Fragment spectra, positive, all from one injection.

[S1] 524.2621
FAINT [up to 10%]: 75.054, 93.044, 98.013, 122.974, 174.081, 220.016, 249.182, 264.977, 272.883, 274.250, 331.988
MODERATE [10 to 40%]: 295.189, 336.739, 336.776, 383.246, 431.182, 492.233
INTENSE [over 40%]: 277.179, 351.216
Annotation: The ion is C23H43NO10P+. This ion alone may not settle the call. (p = 0.91). Retention time: 6.3 min.
Peak assignments: 431.182: C20H32O8P+ (C3H11NO2 lost) | 351.216: C20H31O5+ | 295.189: C17H27O4+ | 277.179: C17H25O3+ | 220.016: C10H7NO3P+

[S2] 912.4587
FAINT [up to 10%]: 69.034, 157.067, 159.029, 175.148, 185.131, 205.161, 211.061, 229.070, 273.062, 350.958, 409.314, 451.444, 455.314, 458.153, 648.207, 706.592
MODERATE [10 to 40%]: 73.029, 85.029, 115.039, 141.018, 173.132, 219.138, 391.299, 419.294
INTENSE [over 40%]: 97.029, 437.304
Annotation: Ion C45H70NO18+, likely [M+NH4]+ of C45H66O18; structure open. (p = 0.99). Retention time: 6.5 min.
Peak assignments: 455.314: C29H43O4+ | 437.304: C29H41O3+ | 419.294: C29H39O2+ | 391.299: C28H39O+ | 273.062: C11H13O8+ | 219.138: C14H19O2+ | 211.061: C10H11O5+ | 175.148: C13H19+ | 173.132: C13H17+ | 159.029: C6H7O5+ | 141.018: C6H5O4+ | 115.039: C5H7O3+ | 97.029: C5H5O2+ | 85.029: C4H5O2+ | 73.029: C3H5O2+ | 69.034: C4H5O+

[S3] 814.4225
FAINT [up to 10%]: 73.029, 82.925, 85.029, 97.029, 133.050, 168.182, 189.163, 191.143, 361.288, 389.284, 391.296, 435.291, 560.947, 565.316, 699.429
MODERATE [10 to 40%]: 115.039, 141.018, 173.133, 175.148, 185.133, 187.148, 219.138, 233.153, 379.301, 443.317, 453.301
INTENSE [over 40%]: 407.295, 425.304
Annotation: Ion C40H64NO16+, likely [M+NH4]+ of C40H60O16; structure open. Likely class: Steroids and steroid derivatives. (p = 0.99). Retention time: 5.2 min.
Peak assignments: 699.429: C37H63O12+ | 453.301: C29H41O4+ | 443.317: C28H43O4+ | 435.291: C29H39O3+ | 425.304: C28H41O3+ | 407.295: C28H39O2+ | 389.284: C28H37O+ | 379.301: C27H39O+ | 361.288: C27H37+ | 219.138: C14H19O2+ | 191.143: C13H19O+ | 189.163: C14H21+ | 187.148: C14H19+ | 185.133: C14H17+ | 175.148: C13H19+ | 173.133: C13H17+ | 141.018: C6H5O4+ | 133.050: C5H9O4+ | 115.039: C5H7O3+ | 97.029: C5H5O2+ | 85.029: C4H5O2+ | 73.029: C3H5O2+

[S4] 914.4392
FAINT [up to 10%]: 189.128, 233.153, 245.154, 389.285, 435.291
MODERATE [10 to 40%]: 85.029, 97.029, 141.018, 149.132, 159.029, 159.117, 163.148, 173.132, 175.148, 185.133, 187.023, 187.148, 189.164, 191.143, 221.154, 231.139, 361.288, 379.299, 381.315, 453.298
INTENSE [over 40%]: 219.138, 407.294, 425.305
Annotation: Ion C44H68NO19+, likely [M+NH4]+ of C44H64O19; structure open. (p = 0.98). Retention time: 5.7 min.
Peak assignments: 453.298: C29H41O4+ | 435.291: C29H39O3+ | 425.305: C28H41O3+ | 407.294: C28H39O2+ | 389.285: C28H37O+ | 381.315: C27H41O+ | 379.299: C27H39O+ | 361.288: C27H37+ | 245.154: C16H21O2+ | 233.153: C15H21O2+ | 231.139: C15H19O2+ | 221.154: C14H21O2+ | 219.138: C14H19O2+ | 191.143: C13H19O+ | 189.164: C14H21+ | 189.128: C13H17O+ | 187.148: C14H19+ | 187.023: C7H7O6+ | 185.133: C14H17+ | 175.148: C13H19+ | 173.132: C13H17+ | 163.148: C12H19+ | 159.117: C12H15+ | 159.029: C6H7O5+ | 149.132: C11H17+ | 141.018: C6H5O4+ | 97.029: C5H5O2+ | 85.029: C4H5O2+

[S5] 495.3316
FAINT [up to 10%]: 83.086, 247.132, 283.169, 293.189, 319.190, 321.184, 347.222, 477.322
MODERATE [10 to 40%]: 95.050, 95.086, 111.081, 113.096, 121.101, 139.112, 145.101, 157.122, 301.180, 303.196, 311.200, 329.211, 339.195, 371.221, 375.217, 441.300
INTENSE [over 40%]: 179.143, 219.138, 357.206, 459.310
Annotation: C28H46O7, [M+H]+: CC(CC(O)C(C)(O)C1CCC2(O)C3=C(CCC12C)C1(C)CC(O)C(O)CC1C(=O)C3)C(C)(C)O or an isomer (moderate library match). The isomer Panuosterone (CC(C)C(C)(O)CC(O)C(C)(O)C1CCC2(O)C3=CC(=O)C4CC(O)C(O)CC4(C)C3CCC12C) fits about as well. Retention time: 4.8 min.
Peak assignments: 477.322: C28H45O6+ (H2O lost) | 459.310: C28H43O5+ (2 H2O lost) | 441.300: C28H41O4+ (3 H2O lost) | 347.222: C21H31O4+ | 319.190: C19H27O4+ | 303.196: C19H27O3+ | 247.132: C15H19O3+ | 219.138: C14H19O2+ | 179.143: C12H19O+ | 157.122: C9H17O2+ | 145.101: C11H13+ | 139.112: C9H15O+ | 121.101: C9H13+ | 113.096: C7H13O+ | 111.081: C7H11O+ | 95.086: C7H11+ | 95.050: C6H7O+ | 83.086: C6H11+

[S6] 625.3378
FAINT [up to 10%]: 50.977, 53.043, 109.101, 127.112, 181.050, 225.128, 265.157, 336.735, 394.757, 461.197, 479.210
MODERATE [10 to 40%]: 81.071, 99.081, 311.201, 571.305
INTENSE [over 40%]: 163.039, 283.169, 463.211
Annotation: The ion is C36H49O9+. Likely class: Steroids and steroid derivatives. (p = 0.95). Retention time: 5.7 min.
Peak assignments: 571.305: C36H43O6+ (3 H2O lost) | 463.211: C28H31O6+ | 311.201: C21H27O2+ | 283.169: C19H23O2+ | 225.128: C16H17O+ | 181.050: C9H9O4+ | 163.039: C9H7O3+ | 127.112: C8H15O+ | 109.101: C8H13+ | 99.081: C6H11O+ | 81.071: C6H9+

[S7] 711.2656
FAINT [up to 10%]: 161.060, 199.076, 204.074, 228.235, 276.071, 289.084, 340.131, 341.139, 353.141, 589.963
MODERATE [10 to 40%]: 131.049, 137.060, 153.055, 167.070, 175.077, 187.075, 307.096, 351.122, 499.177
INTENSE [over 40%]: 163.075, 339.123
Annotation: The ion is C37H43O14+. (p = 0.95). Retention time: 4.9 min.
Peak assignments: 499.177: C30H27O7+ | 351.122: C21H19O5+ | 341.139: C20H21O5+ | 339.123: C20H19O5+ | 307.096: C19H15O4+ | 199.076: C13H11O2+ | 187.075: C12H11O2+ | 167.070: C9H11O3+ | 163.075: C10H11O2+ | 161.060: C10H9O2+ | 153.055: C8H9O3+ | 137.060: C8H9O2+ | 131.049: C9H7O+

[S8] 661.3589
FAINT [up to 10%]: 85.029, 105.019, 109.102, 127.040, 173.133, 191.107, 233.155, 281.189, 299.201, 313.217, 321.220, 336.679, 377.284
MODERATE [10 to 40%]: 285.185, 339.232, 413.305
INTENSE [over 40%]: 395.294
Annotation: The ion is C36H53O11+. Likely class: Steroids and steroid derivatives. (p = 0.94). Retention time: 5.2 min.
Peak assignments: 413.305: C27H41O3+ | 395.294: C27H39O2+ | 377.284: C27H37O+ | 339.232: C23H31O2+ | 321.220: C23H29O+ | 285.185: C19H25O2+ | 281.189: C20H25O+ | 191.107: C12H15O2+

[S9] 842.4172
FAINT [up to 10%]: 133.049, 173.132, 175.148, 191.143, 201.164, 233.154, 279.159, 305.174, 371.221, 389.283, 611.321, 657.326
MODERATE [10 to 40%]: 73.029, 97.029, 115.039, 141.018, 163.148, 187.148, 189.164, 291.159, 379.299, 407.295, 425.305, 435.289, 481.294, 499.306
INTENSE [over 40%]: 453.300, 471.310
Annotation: Ion C41H64NO17+, likely [M+NH4]+ of C41H60O17; structure open. (p = 0.99). Retention time: 5.5 min.
Peak assignments: 499.306: C30H43O6+ | 481.294: C30H41O5+ | 471.310: C29H43O5+ | 453.300: C29H41O4+ | 435.289: C29H39O3+ | 425.305: C28H41O3+ | 407.295: C28H39O2+ | 389.283: C28H37O+ | 379.299: C27H39O+ | 371.221: C23H31O4+ | 305.174: C18H25O4+ | 291.159: C17H23O4+ | 279.159: C16H23O4+ | 233.154: C15H21O2+ | 201.164: C15H21+ | 191.143: C13H19O+ | 189.164: C14H21+ | 187.148: C14H19+ | 175.148: C13H19+ | 173.132: C13H17+ | 163.148: C12H19+ | 141.018: C6H5O4+ | 133.049: C5H9O4+ | 115.039: C5H7O3+ | 97.029: C5H5O2+ | 73.029: C3H5O2+

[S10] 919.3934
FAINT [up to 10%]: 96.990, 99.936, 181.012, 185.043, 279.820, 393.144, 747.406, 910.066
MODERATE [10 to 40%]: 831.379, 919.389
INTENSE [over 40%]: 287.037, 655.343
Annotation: Ion C44H64NaO19+, likely [M+Na]+ of C44H64O19; structure open. This ion alone may not settle the call. (p = 0.91). Retention time: 5.8 min.
Peak assignments: 919.389: precursor | 655.343: C35H52NaO10+ | 287.037: C9H12NaO9+ | 185.043: C6H10NaO5+ | 181.012: C8H5O5+ | 96.990: C2H2NaO3+

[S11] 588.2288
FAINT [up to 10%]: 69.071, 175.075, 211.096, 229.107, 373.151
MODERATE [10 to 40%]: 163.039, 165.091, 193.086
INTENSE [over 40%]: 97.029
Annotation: Ion C26H38NO14+, likely [M+NH4]+ of C26H34O14; structure open. (p = 0.98). Retention time: 5.5 min.
Peak assignments: 373.151: C17H25O9+ | 229.107: C11H17O5+ | 193.086: C11H13O3+ | 175.075: C11H11O2+ | 165.091: C10H13O2+ | 163.039: C9H7O3+ | 97.029: C5H5O2+

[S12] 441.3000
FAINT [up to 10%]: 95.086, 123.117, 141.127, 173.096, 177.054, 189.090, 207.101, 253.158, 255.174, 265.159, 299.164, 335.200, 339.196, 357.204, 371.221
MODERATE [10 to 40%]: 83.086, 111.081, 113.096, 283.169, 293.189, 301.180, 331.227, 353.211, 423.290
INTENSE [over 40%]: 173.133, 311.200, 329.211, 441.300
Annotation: The ion is C28H41O4+. (p = 0.97). Retention time: 4.8 min.
Peak assignments: 441.300: precursor | 423.290: C28H39O3+ (H2O lost) | 371.221: C23H31O4+ (C5H10 lost) | 353.211: C23H29O3+ (C5H12O lost) | 339.196: C22H27O3+ | 331.227: C21H31O3+ | 329.211: C21H29O3+ | 311.200: C21H27O2+ | 301.180: C19H25O3+ | 299.164: C19H23O3+ | 293.189: C21H25O+ | 283.169: C19H23O2+ | 265.159: C19H21O+ | 255.174: C18H23O+ | 253.158: C18H21O+ | 207.101: C12H15O3+ | 189.090: C12H13O2+ | 177.054: C10H9O3+ | 173.133: C13H17+ | 173.096: C12H13O+ | 141.127: C9H17O+ | 123.117: C9H15+ | 113.096: C7H13O+ | 111.081: C7H11O+ | 95.086: C7H11+ | 83.086: C6H11+

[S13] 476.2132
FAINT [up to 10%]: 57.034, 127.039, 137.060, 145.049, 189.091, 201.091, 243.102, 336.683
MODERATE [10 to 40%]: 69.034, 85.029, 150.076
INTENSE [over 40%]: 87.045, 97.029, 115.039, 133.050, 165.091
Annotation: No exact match. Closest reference: Darendoside A, OCC1OC(OCCc2ccc(O)cc2)C(OC2OCC(O)(CO)C2O)C(O)C1O ([M+NH4]+ 450.1970), shifted by +26.0157 (+C2H2). So [M+NH4]+ of C21H30O11. Reads as C2H2 more (two carbons and a double bond). Treat the relationship as a lead only. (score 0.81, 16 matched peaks). Retention time: 4.8 min.
Peak assignments: 243.102: C15H15O3+ | 201.091: C13H13O2+ | 189.091: C12H13O2+ | 150.076: C5H12NO4+ | 145.049: C6H9O4+ | 137.060: C8H9O2+ | 133.050: C5H9O4+ | 127.039: C6H7O3+ | 115.039: C5H7O3+ | 97.029: C5H5O2+ | 87.045: C4H7O2+ | 85.029: C4H5O2+ | 69.034: C4H5O+ | 57.034: C3H5O+

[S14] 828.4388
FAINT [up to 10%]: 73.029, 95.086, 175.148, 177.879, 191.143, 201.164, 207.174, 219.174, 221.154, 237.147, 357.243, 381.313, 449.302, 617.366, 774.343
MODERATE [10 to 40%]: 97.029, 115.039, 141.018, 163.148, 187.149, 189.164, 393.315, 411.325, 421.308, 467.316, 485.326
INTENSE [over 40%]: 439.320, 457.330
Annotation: Ion C41H66NO16+, likely [M+NH4]+ of C41H62O16; structure open. (p = 0.99). Retention time: 5.6 min.
Peak assignments: 617.366: C35H53O9+ | 485.326: C30H45O5+ | 467.316: C30H43O4+ | 457.330: C29H45O4+ | 439.320: C29H43O3+ | 411.325: C28H43O2+ | 393.315: C28H41O+ | 357.243: C23H33O3+ | 221.154: C14H21O2+ | 219.174: C15H23O+ | 207.174: C14H23O+ | 201.164: C15H21+ | 191.143: C13H19O+ | 189.164: C14H21+ | 187.149: C14H19+ | 175.148: C13H19+ | 163.148: C12H19+ | 141.018: C6H5O4+ | 115.039: C5H7O3+ | 97.029: C5H5O2+ | 95.086: C7H11+ | 73.029: C3H5O2+
Candidates for C41H62O16 [M+NH4]+, with the chance of each: 7% CC1(C)CCC2(C(=O)OC3OC(C(=O)O)C(O)C(O)C3O)CCC3(C)C(=CCC4C5(C)CC(O)C(OC6OCC(O)C(O)C6O)C(C)(C(=O)O)C5CCC43C)C2C1 (in silico) | 4% CC1(C)CCC2(C(=O)OC3OCC(O)C(O)C3O)CCC3(C)C(=CCC4C5(C)CC(O)C(OC6OC(C(=O)O)C(O)C(O)C6O)C(C)(C(=O)O)C5CCC43C)C2C1 (in silico) | 89% other

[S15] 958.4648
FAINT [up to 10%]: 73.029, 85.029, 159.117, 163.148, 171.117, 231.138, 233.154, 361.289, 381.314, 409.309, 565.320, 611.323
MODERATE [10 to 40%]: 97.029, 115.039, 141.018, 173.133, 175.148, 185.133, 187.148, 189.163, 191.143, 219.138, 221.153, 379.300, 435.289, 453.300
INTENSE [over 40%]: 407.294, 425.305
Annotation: Ion C46H72NO20+, likely [M+NH4]+ of C46H68O20; structure open. Likely class: Steroids and steroid derivatives. (p = 0.97). Retention time: 5.5 min.
Peak assignments: 611.323: C35H47O9+ | 453.300: C29H41O4+ | 435.289: C29H39O3+ | 425.305: C28H41O3+ | 409.309: C28H41O2+ | 407.294: C28H39O2+ | 381.314: C27H41O+ | 379.300: C27H39O+ | 361.289: C27H37+ | 233.154: C15H21O2+ | 231.138: C15H19O2+ | 221.153: C14H21O2+ | 219.138: C14H19O2+ | 191.143: C13H19O+ | 189.163: C14H21+ | 187.148: C14H19+ | 185.133: C14H17+ | 175.148: C13H19+ | 173.133: C13H17+ | 171.117: C13H15+ | 163.148: C12H19+ | 159.117: C12H15+ | 141.018: C6H5O4+ | 115.039: C5H7O3+ | 97.029: C5H5O2+ | 85.029: C4H5O2+ | 73.029: C3H5O2+

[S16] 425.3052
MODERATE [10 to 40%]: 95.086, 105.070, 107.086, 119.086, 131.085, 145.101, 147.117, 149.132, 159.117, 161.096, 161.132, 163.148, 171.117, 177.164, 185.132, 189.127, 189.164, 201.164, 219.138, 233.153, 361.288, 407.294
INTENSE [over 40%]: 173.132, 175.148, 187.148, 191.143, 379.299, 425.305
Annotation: The ion is C28H41O3+. (p = 1.00) Co-elutes with S15, which gives this ion as a fragment: possibly formed in the source. Retention time: 5.5 min.
Peak assignments: 425.305: precursor | 407.294: C28H39O2+ (H2O lost) | 379.299: C27H39O+ (CH2O2 lost) | 361.288: C27H37+ (CH2O2 + H2O lost) | 233.153: C15H21O2+ | 219.138: C14H19O2+ | 201.164: C15H21+ | 191.143: C13H19O+ | 189.164: C14H21+ | 189.127: C13H17O+ | 187.148: C14H19+ | 185.132: C14H17+ | 177.164: C13H21+ | 175.148: C13H19+ | 173.132: C13H17+ | 171.117: C13H15+ | 163.148: C12H19+ | 161.132: C12H17+ | 161.096: C11H13O+ | 159.117: C12H15+ | 149.132: C11H17+ | 147.117: C11H15+ | 145.101: C11H13+ | 131.085: C10H11+ | 119.086: C9H11+ | 107.086: C8H11+ | 105.070: C8H9+ | 95.086: C7H11+

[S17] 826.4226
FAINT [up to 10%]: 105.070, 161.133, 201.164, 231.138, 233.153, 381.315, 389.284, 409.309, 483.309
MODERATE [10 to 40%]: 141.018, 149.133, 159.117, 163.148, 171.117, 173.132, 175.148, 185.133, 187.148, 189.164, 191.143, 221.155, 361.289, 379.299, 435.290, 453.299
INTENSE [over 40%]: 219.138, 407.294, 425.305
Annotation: Ion C41H64NO16+, likely [M+NH4]+ of C41H60O16; structure open. (p = 0.99). Retention time: 5.5 min.
Peak assignments: 483.309: C30H43O5+ | 453.299: C29H41O4+ | 435.290: C29H39O3+ | 425.305: C28H41O3+ | 409.309: C28H41O2+ | 407.294: C28H39O2+ | 389.284: C28H37O+ | 381.315: C27H41O+ | 379.299: C27H39O+ | 361.289: C27H37+ | 233.153: C15H21O2+ | 231.138: C15H19O2+ | 219.138: C14H19O2+ | 201.164: C15H21+ | 191.143: C13H19O+ | 189.164: C14H21+ | 187.148: C14H19+ | 185.133: C14H17+ | 175.148: C13H19+ | 173.132: C13H17+ | 171.117: C13H15+ | 163.148: C12H19+ | 161.133: C12H17+ | 159.117: C12H15+ | 149.133: C11H17+ | 141.018: C6H5O4+ | 105.070: C8H9+

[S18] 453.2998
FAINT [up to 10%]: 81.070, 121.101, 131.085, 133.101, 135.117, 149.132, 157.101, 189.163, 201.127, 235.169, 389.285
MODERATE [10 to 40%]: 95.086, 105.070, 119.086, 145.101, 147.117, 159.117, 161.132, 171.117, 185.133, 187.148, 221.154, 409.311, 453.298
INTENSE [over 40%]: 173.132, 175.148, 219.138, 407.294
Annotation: The ion is C29H41O4+. (p = 1.00). Retention time: 6.6 min.
Peak assignments: 453.298: precursor | 409.311: C28H41O2+ (CO2 lost) | 407.294: C28H39O2+ (CH2O2 lost) | 389.285: C28H37O+ (CH2O2 + H2O lost) | 235.169: C15H23O2+ | 221.154: C14H21O2+ | 219.138: C14H19O2+ | 201.127: C14H17O+ | 189.163: C14H21+ | 187.148: C14H19+ | 185.133: C14H17+ | 175.148: C13H19+ | 173.132: C13H17+ | 171.117: C13H15+ | 161.132: C12H17+ | 159.117: C12H15+ | 157.101: C12H13+ | 149.132: C11H17+ | 147.117: C11H15+ | 145.101: C11H13+ | 135.117: C10H15+ | 133.101: C10H13+ | 131.085: C10H11+ | 121.101: C9H13+ | 119.086: C9H11+ | 105.070: C8H9+ | 95.086: C7H11+ | 81.070: C6H9+

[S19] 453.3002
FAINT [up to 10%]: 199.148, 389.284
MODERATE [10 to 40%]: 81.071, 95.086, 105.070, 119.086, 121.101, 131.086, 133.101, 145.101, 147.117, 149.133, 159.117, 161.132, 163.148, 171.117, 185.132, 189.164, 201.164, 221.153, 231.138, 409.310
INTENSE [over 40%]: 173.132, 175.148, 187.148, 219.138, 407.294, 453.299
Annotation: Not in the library, but it fragments like Dysolenticin B (CC(C)=CC1C=C(C2CCC3(C)C4=CCC5C(C)(C)C(=O)CCC5(C)C4CCC23C)C(=O)O1) offset by +1.9793 = +O -CH2. Formula C29H40O4, [M+H]+. Treat the relationship as a lead only. Possibly an in-source product of S15. Retention time: 5.5 min.
Peak assignments: 453.299: precursor | 407.294: C28H39O2+ (CH2O2 lost) | 389.284: C28H37O+ (CH2O2 + H2O lost) | 231.138: C15H19O2+ | 219.138: C14H19O2+ | 201.164: C15H21+ | 199.148: C15H19+ | 189.164: C14H21+ | 187.148: C14H19+ | 185.132: C14H17+ | 175.148: C13H19+ | 173.132: C13H17+ | 171.117: C13H15+ | 163.148: C12H19+ | 161.132: C12H17+ | 159.117: C12H15+ | 149.133: C11H17+ | 147.117: C11H15+ | 145.101: C11H13+ | 133.101: C10H13+ | 131.086: C10H11+ | 121.101: C9H13+ | 119.086: C9H11+

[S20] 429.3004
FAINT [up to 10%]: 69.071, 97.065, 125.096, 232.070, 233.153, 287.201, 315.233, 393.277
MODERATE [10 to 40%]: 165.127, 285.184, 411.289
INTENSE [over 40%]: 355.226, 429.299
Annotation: Level 3: related to the [M+H-2H2O]+ ion of Ecdysterone, CC(C)(O)CCC(O)C(C)(O)C1CCC2(O)C3=CC(=O)C4CC(O)C(O)CC4(C)C3CCC12C, with -O (-15.9949 Da). That gives C27H41O4+. The scaffold is a hypothesis. Retention time: 5.0 min.
Peak assignments: 429.299: precursor | 411.289: C27H39O3+ (H2O lost) | 393.277: C27H37O2+ (2 H2O lost) | 355.226: C23H31O3+ (C4H10O lost) | 315.233: C21H31O2+ | 287.201: C19H27O2+ | 285.184: C19H25O2+ | 233.153: C15H21O2+ | 165.127: C11H17O+ | 125.096: C8H13O+ | 97.065: C6H9O+ | 69.071: C5H9+

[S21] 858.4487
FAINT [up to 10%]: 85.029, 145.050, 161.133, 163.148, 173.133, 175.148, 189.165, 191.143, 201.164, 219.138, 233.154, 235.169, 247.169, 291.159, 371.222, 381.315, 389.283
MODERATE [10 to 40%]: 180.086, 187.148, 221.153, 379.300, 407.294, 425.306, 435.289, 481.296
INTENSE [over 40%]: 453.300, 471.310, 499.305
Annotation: Ion C42H68NO17+, likely [M+NH4]+ of C42H64O17; structure open. Likely class: Prenol lipids. (p = 0.95). Retention time: 4.9 min.
Peak assignments: 499.305: C30H43O6+ | 481.296: C30H41O5+ | 471.310: C29H43O5+ | 453.300: C29H41O4+ | 435.289: C29H39O3+ | 425.306: C28H41O3+ | 407.294: C28H39O2+ | 389.283: C28H37O+ | 381.315: C27H41O+ | 379.300: C27H39O+ | 371.222: C23H31O4+ | 291.159: C17H23O4+ | 247.169: C16H23O2+ | 235.169: C15H23O2+ | 233.154: C15H21O2+ | 221.153: C14H21O2+ | 219.138: C14H19O2+ | 201.164: C15H21+ | 191.143: C13H19O+ | 189.165: C14H21+ | 187.148: C14H19+ | 180.086: C6H14NO5+ | 175.148: C13H19+ | 173.133: C13H17+ | 163.148: C12H19+ | 161.133: C12H17+ | 145.050: C6H9O4+ | 85.029: C4H5O2+

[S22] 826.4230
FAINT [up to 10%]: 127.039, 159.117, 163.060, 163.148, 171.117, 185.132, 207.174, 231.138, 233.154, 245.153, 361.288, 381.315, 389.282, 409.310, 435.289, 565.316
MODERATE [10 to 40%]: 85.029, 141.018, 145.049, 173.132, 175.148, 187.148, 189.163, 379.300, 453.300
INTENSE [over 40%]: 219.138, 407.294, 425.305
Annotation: Ion C41H64NO16+, likely [M+NH4]+ of C41H60O16; structure open. (p = 0.99). Retention time: 6.5 min.
Peak assignments: 453.300: C29H41O4+ | 435.289: C29H39O3+ | 425.305: C28H41O3+ | 409.310: C28H41O2+ | 407.294: C28H39O2+ | 389.282: C28H37O+ | 381.315: C27H41O+ | 379.300: C27H39O+ | 361.288: C27H37+ | 245.153: C16H21O2+ | 233.154: C15H21O2+ | 231.138: C15H19O2+ | 219.138: C14H19O2+ | 207.174: C14H23O+ | 189.163: C14H21+ | 187.148: C14H19+ | 185.132: C14H17+ | 175.148: C13H19+ | 173.132: C13H17+ | 171.117: C13H15+ | 163.148: C12H19+ | 163.060: C6H11O5+ | 159.117: C12H15+ | 145.049: C6H9O4+ | 141.018: C6H5O4+ | 127.039: C6H7O3+ | 85.029: C4H5O2+

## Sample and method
Sample origin: Atriplex canescens
Instrument: Orbitrap Fusion
Material: leaf
Setting: botanical garden, adult live plants
Dataset: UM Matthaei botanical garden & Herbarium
